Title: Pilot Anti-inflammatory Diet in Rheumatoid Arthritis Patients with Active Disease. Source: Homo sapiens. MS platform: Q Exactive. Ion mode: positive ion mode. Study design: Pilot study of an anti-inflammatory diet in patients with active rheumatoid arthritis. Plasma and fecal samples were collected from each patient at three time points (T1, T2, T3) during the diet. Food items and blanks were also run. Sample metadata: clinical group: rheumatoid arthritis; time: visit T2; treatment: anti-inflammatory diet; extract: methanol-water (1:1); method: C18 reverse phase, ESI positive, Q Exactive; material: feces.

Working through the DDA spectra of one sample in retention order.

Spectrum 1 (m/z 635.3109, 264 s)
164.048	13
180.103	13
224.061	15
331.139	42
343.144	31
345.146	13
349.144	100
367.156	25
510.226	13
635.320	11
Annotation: No confident match or formula.

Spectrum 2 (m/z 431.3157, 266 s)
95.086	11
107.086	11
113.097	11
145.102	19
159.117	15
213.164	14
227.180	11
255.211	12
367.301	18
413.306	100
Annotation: Composition C27H43O4+; not identified further. Likely class: Steroids and steroid derivatives.
Peaks:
- 95.086: C7H11+
- 107.086: C8H11+
- 113.097: C7H13O+
- 145.102: C11H13+
- 159.117: C12H15+
- 213.164: C16H21+
- 227.180: C17H23+
- 255.211: C19H27+
- 367.301: C26H39O+ loss of CH2O2 + H2O
- 413.306: C27H41O3+ loss of H2O

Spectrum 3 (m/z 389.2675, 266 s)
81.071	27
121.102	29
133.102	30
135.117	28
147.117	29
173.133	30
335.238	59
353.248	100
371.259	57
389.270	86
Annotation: Composition C24H37O4+; not identified further. Likely class: Steroids and steroid derivatives.
Peaks:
- 81.071: C6H9+
- 121.102: C9H13+
- 133.102: C10H13+
- 135.117: C10H15+
- 147.117: C11H15+
- 173.133: C13H17+
- 335.238: C24H31O+ loss of 3 H2O
- 353.248: C24H33O2+ loss of 2 H2O
- 371.259: C24H35O3+ loss of H2O
- 389.270: C24H37O4+ precursor

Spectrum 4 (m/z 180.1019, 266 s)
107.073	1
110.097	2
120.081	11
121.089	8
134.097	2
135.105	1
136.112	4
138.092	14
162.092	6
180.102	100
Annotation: Composition C10H14NO2+; not identified further.
Peaks:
- 110.097: C7H12N+ loss of C3H2O2
- 120.081: C8H10N+ loss of C2H4O2
- 121.089: C8H11N+•
- 134.097: C9H12N+ loss of CH2O2
- 136.112: C9H14N+ loss of CO2
- 138.092: C8H12NO+ loss of C2H2O
- 162.092: C10H12NO+ loss of H2O
- 180.102: C10H14NO2+ precursor

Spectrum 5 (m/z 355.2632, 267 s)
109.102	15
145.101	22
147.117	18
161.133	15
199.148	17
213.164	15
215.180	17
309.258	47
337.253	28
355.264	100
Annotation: Composition C24H35O2+; not identified further.
Peaks:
- 109.102: C8H13+
- 145.101: C11H13+
- 147.117: C11H15+
- 161.133: C12H17+
- 199.148: C15H19+
- 213.164: C16H21+
- 215.180: C16H23+
- 309.258: C23H33+ loss of CH2O2
- 337.253: C24H33O+ loss of H2O
- 355.264: C24H35O2+ precursor

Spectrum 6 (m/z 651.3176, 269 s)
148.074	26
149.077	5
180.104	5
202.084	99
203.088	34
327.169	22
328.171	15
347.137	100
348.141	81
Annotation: Unassigned.

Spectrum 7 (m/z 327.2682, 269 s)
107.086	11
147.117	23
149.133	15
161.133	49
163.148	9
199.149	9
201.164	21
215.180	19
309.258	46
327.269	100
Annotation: Composition C23H35O+; not identified further.
Peaks:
- 107.086: C8H11+
- 147.117: C11H15+
- 149.133: C11H17+
- 161.133: C12H17+
- 163.148: C12H19+
- 199.149: C15H19+
- 201.164: C15H21+
- 215.180: C16H23+
- 309.258: C23H33+ loss of H2O
- 327.269: C23H35O+ precursor

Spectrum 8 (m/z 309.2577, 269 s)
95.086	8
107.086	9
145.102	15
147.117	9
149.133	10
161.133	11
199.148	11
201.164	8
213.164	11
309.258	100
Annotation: Composition C23H33+; not identified further. Another ion of the same compound would help confirm this.
Peaks:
- 95.086: C7H11+
- 107.086: C8H11+
- 145.102: C11H13+
- 147.117: C11H15+
- 149.133: C11H17+
- 161.133: C12H17+
- 199.148: C15H19+
- 201.164: C15H21+
- 213.164: C16H21+ loss of C7H12
- 309.258: C23H33+ precursor
